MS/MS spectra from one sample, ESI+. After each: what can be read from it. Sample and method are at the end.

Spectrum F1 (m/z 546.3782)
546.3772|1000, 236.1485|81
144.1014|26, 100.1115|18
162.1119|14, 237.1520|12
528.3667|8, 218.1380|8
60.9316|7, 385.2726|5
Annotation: lyso-DGTS or lyso-DGTA betaine lipid; LDGTS 22:6; C32H51NO6; [M+H]+. Retention 9.0 min.
Annotated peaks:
  100.1115 = C6H14N+
  144.1014 = C7H14NO2+
  162.1119 = C7H16NO3+
  218.1380 = C10H20NO4+
  236.1485 = C10H22NO5+
  385.2726 = C25H37O3+
  528.3667 = C32H50NO5+ (loss of H2O)
  546.3772 = C32H52NO6+ (precursor)

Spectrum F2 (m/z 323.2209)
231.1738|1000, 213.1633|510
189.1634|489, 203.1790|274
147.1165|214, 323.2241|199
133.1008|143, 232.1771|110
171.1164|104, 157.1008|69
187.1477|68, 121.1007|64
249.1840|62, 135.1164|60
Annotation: Ion formula C19H31O4+; adduct and structure open. Confidence 1.00. Retention 8.4 min.
Annotated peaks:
  121.1007 = C9H13+
  133.1008 = C10H13+
  135.1164 = C10H15+
  147.1165 = C11H15+
  157.1008 = C12H13+
  171.1164 = C13H15+
  187.1477 = C14H19+
  189.1634 = C14H21+
  203.1790 = C15H23+
  213.1633 = C16H21+
  231.1738 = C16H23O+ (loss of C3H8O3)
  249.1840 = C16H25O2+ (loss of C3H6O2)
  323.2241 = C19H31O4+ (precursor)

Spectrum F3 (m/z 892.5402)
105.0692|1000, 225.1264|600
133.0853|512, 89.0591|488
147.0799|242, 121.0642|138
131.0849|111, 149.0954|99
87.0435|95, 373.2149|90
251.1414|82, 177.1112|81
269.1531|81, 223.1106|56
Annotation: C48H78NO14+; most likely C48H74O14 as [M+NH4]+. No structure assigned. Confidence 0.93. Retention 9.6 min.
Annotated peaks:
  87.0435 = C4H7O2+
  105.0692 = C8H9+
  121.0642 = C8H9O+
  131.0849 = C10H11+
  147.0799 = C10H11O+
  149.0954 = C10H13O+
  223.1106 = C16H15O+
  225.1264 = C16H17O+
  251.1414 = C18H19O+
  269.1531 = C18H21O2+
  373.2149 = C26H29O2+
Structure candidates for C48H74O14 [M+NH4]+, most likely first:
  CC(c1ccccc1)c1ccc(OCCOCCOCCOCCOCCOCCOCCOCCOCCOCCOCCOCCOCCO)c(C(C)c2ccccc2)c1 30%
  not listed 70%

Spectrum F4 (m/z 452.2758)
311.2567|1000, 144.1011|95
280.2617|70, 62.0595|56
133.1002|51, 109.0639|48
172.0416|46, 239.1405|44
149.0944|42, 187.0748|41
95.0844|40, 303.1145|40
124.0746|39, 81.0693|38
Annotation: LPE 16:1, C21H42NO7P, [M+H]+; lysophosphatidylethanolamine by its class-specific fragments. Retention 8.9 min.
Annotated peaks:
  62.0595 = C2H8NO+
  95.0844 = C7H11+
  109.0639 = C7H9O+
  133.1002 = C10H13+
  144.1011 = C7H14NO2+
  187.0748 = C12H11O2+
  239.1405 = C10H24O4P+
  280.2617 = C18H34NO+
  311.2567 = C19H35O3+

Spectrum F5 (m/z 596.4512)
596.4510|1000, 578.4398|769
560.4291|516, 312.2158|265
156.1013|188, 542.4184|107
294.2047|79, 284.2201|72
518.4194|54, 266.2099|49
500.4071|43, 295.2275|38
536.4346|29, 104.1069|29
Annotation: Ion formula C34H62NO7+; adduct and structure open. Confidence 0.91. Retention 8.7 min.
Annotated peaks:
  156.1013 = C8H14NO2+
  266.2099 = C16H28NO2+
  284.2201 = C16H30NO3+
  294.2047 = C17H28NO3+
  312.2158 = C17H30NO4+
  500.4071 = C32H54NO3+ (loss of C2H8O4)
  518.4194 = C32H56NO4+ (loss of C2H6O3)
  542.4184 = C34H56NO4+ (loss of 3 H2O)
  560.4291 = C34H58NO5+ (loss of 2 H2O)
  578.4398 = C34H60NO6+ (loss of H2O)
  596.4510 = C34H62NO7+ (precursor)

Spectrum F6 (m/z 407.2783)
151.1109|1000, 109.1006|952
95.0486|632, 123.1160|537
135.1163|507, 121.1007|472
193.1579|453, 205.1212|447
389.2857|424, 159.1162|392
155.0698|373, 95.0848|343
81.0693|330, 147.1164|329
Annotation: Ion formula C24H39O5+; adduct and structure open. Confidence 1.00. Retention 9.4 min.
Annotated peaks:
  81.0693 = C6H9+
  95.0486 = C6H7O+
  95.0848 = C7H11+
  109.1006 = C8H13+
  121.1007 = C9H13+
  123.1160 = C9H15+
  135.1163 = C10H15+
  147.1164 = C11H15+
  151.1109 = C10H15O+
  155.0698 = C8H11O3+
  159.1162 = C12H15+
  193.1579 = C13H21O+
  205.1212 = C13H17O2+

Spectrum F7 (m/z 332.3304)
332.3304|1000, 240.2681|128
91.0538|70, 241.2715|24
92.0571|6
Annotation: Benzyl-dimethyl-tetradecylammonium, CCCCCCCCCCCCCC[N+](C)(C)Cc1ccccc1 or a close isomer (C23H42N, [M]+). Confidence 0.97. Retention 9.4 min.
Annotated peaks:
  91.0538 = C7H7+
  240.2681 = C16H34N+ (loss of C7H8)
  332.3304 = C23H42N+ (precursor)
Structure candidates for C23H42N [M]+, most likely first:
  Benzyl-dimethyl-tetradecylammonium, CCCCCCCCCCCCCC[N+](C)(C)Cc1ccccc1 97%
  not listed 3%

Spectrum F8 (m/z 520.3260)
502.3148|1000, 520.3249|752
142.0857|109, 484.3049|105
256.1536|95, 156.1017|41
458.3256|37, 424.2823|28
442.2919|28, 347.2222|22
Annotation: Tentative composition C29H46NO7+. Confidence 0.85. Retention 8.3 min.
Annotated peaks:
  142.0857 = C7H12NO2+
  156.1017 = C8H14NO2+
  256.1536 = C13H22NO4+
  484.3049 = C29H42NO5+ (loss of 2 H2O)
  502.3148 = C29H44NO6+ (loss of H2O)
  520.3249 = C29H46NO7+ (precursor)

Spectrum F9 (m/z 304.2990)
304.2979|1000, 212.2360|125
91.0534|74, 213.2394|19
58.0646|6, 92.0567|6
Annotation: Benzododecinium, CCCCCCCCCCCC[N+](C)(C)Cc1ccccc1 or a close isomer (C21H38N, [M]+). Confidence 0.93. Retention 8.9 min.
Annotated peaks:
  58.0646 = C3H8N+
  91.0534 = C7H7+
  212.2360 = C14H30N+ (loss of C7H8)
  304.2979 = C21H38N+ (precursor)
Structure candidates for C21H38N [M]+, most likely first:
  Benzododecinium, CCCCCCCCCCCC[N+](C)(C)Cc1ccccc1 93%
  not listed 7%

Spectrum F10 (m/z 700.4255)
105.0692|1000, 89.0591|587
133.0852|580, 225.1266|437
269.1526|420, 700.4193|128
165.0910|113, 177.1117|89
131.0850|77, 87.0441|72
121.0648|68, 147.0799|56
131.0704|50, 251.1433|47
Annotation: C36H62NO12+; most likely C36H58O12 as [M+NH4]+. No structure assigned. Confidence 0.92. Retention 8.7 min.
Annotated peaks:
  87.0441 = C4H7O2+
  89.0591 = C4H9O2+
  105.0692 = C8H9+
  121.0648 = C8H9O+
  131.0704 = C6H11O3+
  131.0850 = C10H11+
  133.0852 = C6H13O3+
  147.0799 = C10H11O+
  165.0910 = C10H13O2+
  177.1117 = C8H17O4+
  225.1266 = C16H17O+
  269.1526 = C18H21O2+
  700.4193 = C36H62NO12+ (precursor)

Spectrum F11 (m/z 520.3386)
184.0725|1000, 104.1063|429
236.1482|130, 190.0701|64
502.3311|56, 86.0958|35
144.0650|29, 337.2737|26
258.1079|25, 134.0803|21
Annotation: lysophosphatidylcholine; LPC 18:2; C26H50NO7P; [M+H]+. Retention 9.2 min.
Annotated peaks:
  104.1063 = C5H14NO+
  184.0725 = C5H15NO4P+

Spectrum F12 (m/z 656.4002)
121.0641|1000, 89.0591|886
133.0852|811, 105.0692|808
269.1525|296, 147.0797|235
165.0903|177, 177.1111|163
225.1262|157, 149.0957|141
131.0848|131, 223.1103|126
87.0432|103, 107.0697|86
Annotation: C34H58NO11+; most likely C34H54O11 as [M+NH4]+. No structure assigned. Confidence 0.97. Retention 8.8 min.
Annotated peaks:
  87.0432 = C4H7O2+
  89.0591 = C4H9O2+
  105.0692 = C8H9+
  107.0697 = C4H11O3+
  121.0641 = C8H9O+
  131.0848 = C10H11+
  133.0852 = C6H13O3+
  147.0797 = C10H11O+
  149.0957 = C10H13O+
  165.0903 = C10H13O2+
  177.1111 = C8H17O4+
  223.1103 = C16H15O+
  225.1262 = C16H17O+
  269.1525 = C18H21O2+
Structure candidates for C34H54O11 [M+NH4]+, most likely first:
  CC(c1ccccc1)c1ccc(OCCOCCOCCOCCOCCOCCOCCOCCOCCOCCO)cc1 (in silico) 8%
  CC(c1ccccc1)c1ccccc1OCCOCCOCCOCCOCCOCCOCCOCCOCCOCCO (in silico) 3%
  not listed 89%

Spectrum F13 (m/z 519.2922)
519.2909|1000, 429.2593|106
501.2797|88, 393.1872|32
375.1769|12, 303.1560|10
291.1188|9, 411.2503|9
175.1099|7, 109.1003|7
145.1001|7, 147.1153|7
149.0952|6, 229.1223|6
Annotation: C27H44NaO8+; most likely C27H44O8 as [M+Na]+. No structure assigned. Confidence 0.94. Retention 9.5 min.
Annotated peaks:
  109.1003 = C8H13+
  145.1001 = C11H13+
  147.1153 = C11H15+
  149.0952 = C10H13O+
  229.1223 = C15H17O2+
  291.1188 = C14H20NaO5+
  303.1560 = C16H24NaO4+
  375.1769 = C19H28NaO6+
  393.1872 = C19H30NaO7+
  411.2503 = C26H35O4+
  429.2593 = C24H38NaO5+ (loss of C3H6O3)
  501.2797 = C27H42NaO7+ (loss of H2O)
  519.2909 = C27H44NaO8+ (precursor)

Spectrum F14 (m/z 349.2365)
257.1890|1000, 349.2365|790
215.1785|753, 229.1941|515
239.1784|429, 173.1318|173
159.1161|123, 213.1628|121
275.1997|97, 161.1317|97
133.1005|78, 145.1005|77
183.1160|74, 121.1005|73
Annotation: Ion formula C21H33O4+; adduct and structure open. Confidence 1.00. Retention 8.8 min.
Annotated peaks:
  121.1005 = C9H13+
  133.1005 = C10H13+
  145.1005 = C11H13+
  159.1161 = C12H15+
  161.1317 = C12H17+
  173.1318 = C13H17+
  183.1160 = C14H15+
  213.1628 = C16H21+
  215.1785 = C16H23+
  229.1941 = C17H25+
  239.1784 = C18H23+
  257.1890 = C18H25O+ (loss of C3H8O3)
  275.1997 = C18H27O2+ (loss of C3H6O2)
  349.2365 = C21H33O4+ (precursor)

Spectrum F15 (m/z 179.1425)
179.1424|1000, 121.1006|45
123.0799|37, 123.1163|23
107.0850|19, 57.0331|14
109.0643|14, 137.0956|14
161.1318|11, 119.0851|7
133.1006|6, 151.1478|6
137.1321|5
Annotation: Ion formula C12H19O+; adduct and structure open. Confidence 1.00. Retention 9.2 min.
Annotated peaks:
  57.0331 = C3H5O+
  107.0850 = C8H11+ (loss of C4H8O)
  109.0643 = C7H9O+ (loss of C5H10)
  119.0851 = C9H11+ (loss of C3H8O)
  121.1006 = C9H13+ (loss of C3H6O)
  123.0799 = C8H11O+ (loss of C4H8)
  123.1163 = C9H15+ (loss of C3H4O)
  133.1006 = C10H13+ (loss of C2H6O)
  137.0956 = C9H13O+ (loss of C3H6)
  137.1321 = C10H17+ (loss of C2H2O)
  151.1478 = C11H19+ (loss of CO)
  161.1318 = C12H17+ (loss of H2O)
  179.1424 = C12H19O+ (precursor)

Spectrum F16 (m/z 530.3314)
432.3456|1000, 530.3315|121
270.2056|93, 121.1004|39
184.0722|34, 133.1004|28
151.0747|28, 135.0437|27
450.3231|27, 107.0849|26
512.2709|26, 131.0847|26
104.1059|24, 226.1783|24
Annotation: Not annotated. Retention 9.0 min.

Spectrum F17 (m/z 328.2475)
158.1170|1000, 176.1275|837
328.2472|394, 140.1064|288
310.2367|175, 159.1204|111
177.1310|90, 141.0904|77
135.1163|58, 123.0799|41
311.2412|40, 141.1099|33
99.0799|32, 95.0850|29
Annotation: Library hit: CC(C)CC1NC(=O)CCCCCCCC(C)OC(=O)CC1O; C18H33NO4; [M+H]+. Retention 8.0 min.
Annotated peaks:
  123.0799 = C8H11O+
  135.1163 = C10H15+
  140.1064 = C8H14NO+
  158.1170 = C8H16NO2+
  176.1275 = C8H18NO3+
  310.2367 = C18H32NO3+ (loss of H2O)
  328.2472 = C18H34NO4+ (precursor)

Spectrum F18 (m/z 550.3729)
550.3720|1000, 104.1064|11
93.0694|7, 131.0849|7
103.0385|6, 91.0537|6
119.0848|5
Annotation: Formula only (level 4): ion C31H52NO7+; adduct uncertain. Retention 9.0 min.
Annotated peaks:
  91.0537 = C7H7+
  93.0694 = C7H9+
  103.0385 = C4H7O3+
  104.1064 = C5H14NO+
  119.0848 = C9H11+
  131.0849 = C10H11+
  550.3720 = C31H52NO7+ (precursor)

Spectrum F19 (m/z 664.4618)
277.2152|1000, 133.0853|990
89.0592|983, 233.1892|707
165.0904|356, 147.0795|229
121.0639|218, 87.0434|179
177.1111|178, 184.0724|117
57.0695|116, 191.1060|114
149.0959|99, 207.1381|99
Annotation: C34H66NO11+; most likely C34H62O11 as [M+NH4]+. No structure assigned. Confidence 0.96. Retention 9.6 min.
Annotated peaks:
  57.0695 = C4H9+
  87.0434 = C4H7O2+
  89.0592 = C4H9O2+
  121.0639 = C8H9O+
  133.0853 = C6H13O3+
  147.0795 = C10H11O+
  149.0959 = C10H13O+
  165.0904 = C10H13O2+
  177.1111 = C8H17O4+
  184.0724 = C9H12O4+•
  191.1060 = C12H15O2+
  233.1892 = C16H25O+
  277.2152 = C18H29O2+
Structure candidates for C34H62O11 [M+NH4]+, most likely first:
  Oxtoxynol-10, CC(C)(C)CC(C)(C)c1ccc(OCCOCCOCCOCCOCCOCCOCCOCCOCCOCCO)cc1 48%
  CCCCCCCCc1ccc(OCCOCCOCCOCCOCCOCCOCCOCCOCCOCCO)cc1 10%
  not listed 42%

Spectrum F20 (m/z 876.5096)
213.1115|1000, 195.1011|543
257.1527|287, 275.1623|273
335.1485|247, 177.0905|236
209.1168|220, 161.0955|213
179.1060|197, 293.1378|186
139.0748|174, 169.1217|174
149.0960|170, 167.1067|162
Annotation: [M+NH4]+ of C47H70O14. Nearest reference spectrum pectenotoxin 2, C1(C)=CC(C)CC2(C)CCC(O2)C23CCC(C)(CC(O2)C2OC(C)(CC2=O)C(O)C2CCC4(CCCC(O4)C(C)C(=O)OC4CC(C5(O)OCCC(C)C5O)OC4C=C1)O2)O3; the fit is partial, so an isomer is as likely. Retention 9.5 min.
Annotated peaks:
  139.0748 = C8H11O2+
  149.0960 = C10H13O+
  161.0955 = C11H13O+
  167.1067 = C10H15O2+
  169.1217 = C10H17O2+
  177.0905 = C11H13O2+
  179.1060 = C11H15O2+
  195.1011 = C11H15O3+
  209.1168 = C12H17O3+
  213.1115 = C11H17O4+
  257.1527 = C17H21O2+
  275.1623 = C17H23O3+
  293.1378 = C16H21O5+

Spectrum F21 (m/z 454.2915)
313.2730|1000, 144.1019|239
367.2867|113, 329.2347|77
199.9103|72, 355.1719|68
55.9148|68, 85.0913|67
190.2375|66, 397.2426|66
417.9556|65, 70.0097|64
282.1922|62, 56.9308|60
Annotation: Lipid: LPE 16:0 (C21H44NO7P, [M+H]+). Retention 9.3 min.
Annotated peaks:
  144.1019 = C7H14NO2+
  313.2730 = C19H37O3+

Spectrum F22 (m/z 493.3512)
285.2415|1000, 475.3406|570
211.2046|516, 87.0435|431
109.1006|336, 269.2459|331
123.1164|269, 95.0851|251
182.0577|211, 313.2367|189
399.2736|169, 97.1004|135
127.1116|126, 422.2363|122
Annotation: Tentative composition C29H49O6+. Confidence 0.90. Retention 9.1 min.
Annotated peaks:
  87.0435 = C4H7O2+
  95.0851 = C7H11+
  97.1004 = C7H13+
  109.1006 = C8H13+
  123.1164 = C9H15+
  127.1116 = C8H15O+
  211.2046 = C14H27O+
  269.2459 = C17H33O2+
  285.2415 = C17H33O3+
  313.2367 = C18H33O4+
  475.3406 = C29H47O5+ (loss of H2O)

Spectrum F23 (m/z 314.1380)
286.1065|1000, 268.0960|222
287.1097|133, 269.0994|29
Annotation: C18H19NO4, seen as [M+H]+; assigned to Coumarin 314, CCOC(=O)c1cc2cc3c4c(c2oc1=O)CCCN4CCC3. Confidence 0.90. Retention 8.5 min.
Annotated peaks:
  268.0960 = C16H14NO3+ (loss of C2H6O)
  286.1065 = C16H16NO4+ (loss of C2H4)
Structure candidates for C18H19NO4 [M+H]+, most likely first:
  Coumarin 314, CCOC(=O)c1cc2cc3c4c(c2oc1=O)CCCN4CCC3 90%
  not listed 10%

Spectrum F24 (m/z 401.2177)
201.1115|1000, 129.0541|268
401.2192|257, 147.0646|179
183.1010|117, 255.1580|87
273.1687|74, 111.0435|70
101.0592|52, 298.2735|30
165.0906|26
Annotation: Ion formula C20H33O8+; adduct and structure open. Likely class: Carboxylic acids and derivatives. Confidence 1.00. Retention 8.8 min.
Annotated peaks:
  101.0592 = C5H9O2+
  111.0435 = C6H7O2+
  129.0541 = C6H9O3+
  147.0646 = C6H11O4+
  183.1010 = C10H15O3+
  201.1115 = C10H17O4+
  255.1580 = C14H23O4+
  273.1687 = C14H25O5+
  401.2192 = C20H33O8+ (precursor)

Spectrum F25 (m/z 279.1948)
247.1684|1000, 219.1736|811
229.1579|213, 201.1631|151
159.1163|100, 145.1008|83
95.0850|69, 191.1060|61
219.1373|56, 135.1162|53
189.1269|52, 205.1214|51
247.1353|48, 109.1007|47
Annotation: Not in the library, but it fragments like Methyl jasmonate (CCC=CCC1C(=O)CCC1CC(=O)OC) offset by +54.0470 = +C4H6. Likely C17H26O3, observed as [M+H]+. Treat the relationship as a lead only. Retention 9.5 min.
Annotated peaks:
  95.0850 = C7H11+
  109.1007 = C8H13+
  135.1162 = C10H15+
  145.1008 = C11H13+
  159.1163 = C12H15+
  189.1269 = C13H17O+ (loss of C4H10O2)
  191.1060 = C12H15O2+ (loss of C5H12O)
  201.1631 = C15H21+ (loss of C2H6O3)
  205.1214 = C13H17O2+ (loss of C4H10O)
  219.1373 = C14H19O2+ (loss of C3H8O)
  219.1736 = C15H23O+ (loss of C2H4O2)
  229.1579 = C16H21O+ (loss of CH6O2)
  247.1684 = C16H23O2+ (loss of CH4O)

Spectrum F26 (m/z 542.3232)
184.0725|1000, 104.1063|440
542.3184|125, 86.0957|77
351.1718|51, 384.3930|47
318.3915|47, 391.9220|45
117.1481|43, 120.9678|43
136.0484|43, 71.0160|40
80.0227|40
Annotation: Level 3: LPC 20:5 | C28H48NO7P | [M+H]+. Retention 8.9 min.
Annotated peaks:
  86.0957 = C5H12N+
  104.1063 = C5H14NO+
  120.9678 = C2H2O4P+
  184.0725 = C5H15NO4P+
  542.3184 = C28H49NO7P+ (precursor)

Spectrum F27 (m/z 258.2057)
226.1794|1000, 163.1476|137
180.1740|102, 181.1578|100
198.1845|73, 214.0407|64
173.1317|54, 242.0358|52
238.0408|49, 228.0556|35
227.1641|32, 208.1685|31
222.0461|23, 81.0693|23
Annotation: Ion formula C14H28NO3+; adduct and structure open. Confidence 0.99. Retention 8.1 min.
Annotated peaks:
  163.1476 = C12H19+ (loss of C2H9NO3)
  173.1317 = C13H17+ (loss of CH11NO3)
  180.1740 = C12H22N+ (loss of C2H6O3)
  181.1578 = C12H21O+ (loss of C2H7NO2)
  198.1845 = C12H24NO+ (loss of C2H4O2)
  226.1794 = C13H24NO2+ (loss of CH4O)

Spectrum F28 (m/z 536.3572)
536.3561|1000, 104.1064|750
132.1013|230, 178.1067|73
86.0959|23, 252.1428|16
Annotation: Formula only (level 4): ion C30H50NO7+; adduct uncertain. Retention 8.7 min.
Annotated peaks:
  104.1064 = C5H14NO+
  132.1013 = C6H14NO2+
  178.1067 = C7H16NO4+
  536.3561 = C30H50NO7+ (precursor)

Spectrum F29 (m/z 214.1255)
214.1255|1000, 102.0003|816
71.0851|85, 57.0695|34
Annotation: C11H19NOS, seen as [M+H]+; assigned to Octhilinone, CCCCCCCCn1sccc1=O. Confidence 0.97. Retention 8.4 min.
Annotated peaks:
  57.0695 = C4H9+ (piece *CCCC)
  71.0851 = C5H11+ (piece *CCCCC)
  102.0003 = C3H4NOS+
  214.1255 = C11H20NOS+ (precursor)
Structure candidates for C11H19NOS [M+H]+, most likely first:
  Octhilinone, CCCCCCCCn1sccc1=O 97%
  not listed 3%

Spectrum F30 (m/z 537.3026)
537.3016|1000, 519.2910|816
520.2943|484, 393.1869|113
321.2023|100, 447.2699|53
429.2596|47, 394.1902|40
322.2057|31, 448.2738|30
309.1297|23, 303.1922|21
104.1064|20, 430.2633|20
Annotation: C27H46NaO9+; most likely C27H46O9 as [M+Na]+. No structure assigned. Confidence 0.96. Retention 8.8 min.
Annotated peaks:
  321.2023 = C17H30NaO4+
  393.1869 = C19H30NaO7+
  429.2596 = C24H38NaO5+
  447.2699 = C24H40NaO6+ (loss of C3H6O3)
  519.2910 = C27H44NaO8+ (loss of H2O)
  537.3016 = C27H46NaO9+ (precursor)

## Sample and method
Source given for the study: environmental samples
Instrument: LTQ Orbitrap Elite
Study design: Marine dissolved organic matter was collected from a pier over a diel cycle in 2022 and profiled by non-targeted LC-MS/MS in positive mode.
Material: seawater dissolved organic matter
Extract: PPL solid-phase extraction
Setting: coastal pier, diel sampling
Method: positive mode DDA LC-MS/MS, LTQ Orbitrap Elite
Data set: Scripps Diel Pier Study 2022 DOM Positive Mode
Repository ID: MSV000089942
